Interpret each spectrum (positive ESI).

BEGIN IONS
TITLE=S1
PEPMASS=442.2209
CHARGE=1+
55.055 2
60.082 15 C3H10N+
71.074 4
86.097 47 C5H12N+
97.102 4 C7H13+
98.985 2
104.107 100 C5H14NO+
125.000 24 C2H6O4P+
125.096 4 C8H13O+
184.074 93 C5H15NO4P+
424.209 7
442.220 49 precursor
END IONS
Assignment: C18H37NO9P+; most likely C18H36NO9P as [M+H]+. No structure assigned. Likely class: Glycerophospholipids. Estimated probability 0.91. It comes off at 143 s.

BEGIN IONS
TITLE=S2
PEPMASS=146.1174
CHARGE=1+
56.966 3
58.066 5 C3H8N+
69.071 6 C5H9+
72.081 71 C4H10N+
75.092 5
81.034 4
82.066 4
83.050 4
84.045 2
84.082 8 C5H10N+
84.961 3
86.061 3
86.097 100 C5H12N+
87.045 3
91.055 12
97.023 3
100.048 5
100.076 4
110.060 5
111.045 4
112.112 14
118.066 88
118.968 4
122.020 5
123.023 4
128.071 6
129.139 7
146.118 4 precursor
END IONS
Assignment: The ion is C7H16NO2+. Likely class: Carboxylic acids and derivatives. Estimated probability 1.00. It comes off at 76 s.

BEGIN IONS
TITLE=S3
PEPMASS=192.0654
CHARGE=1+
58.996 2
84.045 5 C4H6NO+
86.006 6
91.055 2
94.066 26 C6H8N+
99.008 13 C4H3O3+
100.022 2
104.050 15 C7H6N+
109.903 3
118.065 6 C8H8N+
120.045 3
122.060 4
123.965 5
128.017 5
132.012 3
132.045 18 C8H6NO+
136.076 3
146.028 6
146.060 100 C9H8NO+
150.055 18 C8H8NO2+
164.071 4 C9H10NO2+
168.941 3
172.952 2
174.023 7
174.055 33 C10H8NO2+
186.930 3
186.968 4
192.065 12 precursor
END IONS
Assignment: The ion is C10H10NO3+. Possibly formed in the source. Estimated probability 1.00. It comes off at 33 s.

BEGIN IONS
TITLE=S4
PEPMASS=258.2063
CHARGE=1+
55.055 9 C4H7+
56.050 24 C3H6N+
67.055 20 C5H7+
69.070 7 C5H9+
70.066 4
79.055 13 C6H7+
81.071 24 C6H9+
82.066 14 C5H8N+
83.086 4
91.055 6 C7H7+
93.070 12 C7H9+
95.086 16 C7H11+
96.081 6 C6H10N+
104.107 4 C5H14NO+
105.070 5 C8H9+
107.086 7 C8H11+
109.102 4
119.086 3
121.102 3
145.101 3
210.185 31 C13H24NO+
222.163 3
222.185 100 C14H24NO+
223.171 3
240.161 7
240.196 95 C14H26NO2+
241.144 6
258.207 7 precursor
END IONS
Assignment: C14H28NO3+; most likely C14H27NO3 as [M+H]+. No structure assigned. Estimated probability 0.82. It comes off at 144 s.

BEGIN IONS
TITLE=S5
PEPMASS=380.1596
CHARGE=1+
69.045 3
91.055 9 C7H7+
97.040 14 C4H5N2O+
107.049 7 C7H7O+
118.065 9 C8H8N+
130.065 6 C9H8N+
142.065 2
144.081 5 C10H10N+
145.076 3
169.076 12 C11H9N2+
186.103 8 C11H12N3+
208.170 7
214.098 100 C12H12N3O+
240.114 2
248.107 4
268.108 2
286.119 5 C15H16N3O3+
291.112 6
308.139 78 C18H18N3O2+
362.147 3
380.158 29 precursor
END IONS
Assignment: Formula C21H21N3O4 ([M+H]+), rings plus double bonds: 13. No structure assigned. It comes off at 146 s.

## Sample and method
Organism or sample type: Mus musculus
MS platform: Q Exactive Plus
Study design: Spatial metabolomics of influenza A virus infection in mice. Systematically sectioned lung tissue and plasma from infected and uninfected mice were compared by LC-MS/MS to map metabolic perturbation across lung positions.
This injection: health: influenza; method: C8 reverse phase, positive polarity, ddMS2, Q Exactive Plus; material: lung tissue; treatment: influenza A virus infection; extract: methanol-water then dichloromethane-methanol; latitude and longitude as deposited: 35.19 N, 97.44 W
Project: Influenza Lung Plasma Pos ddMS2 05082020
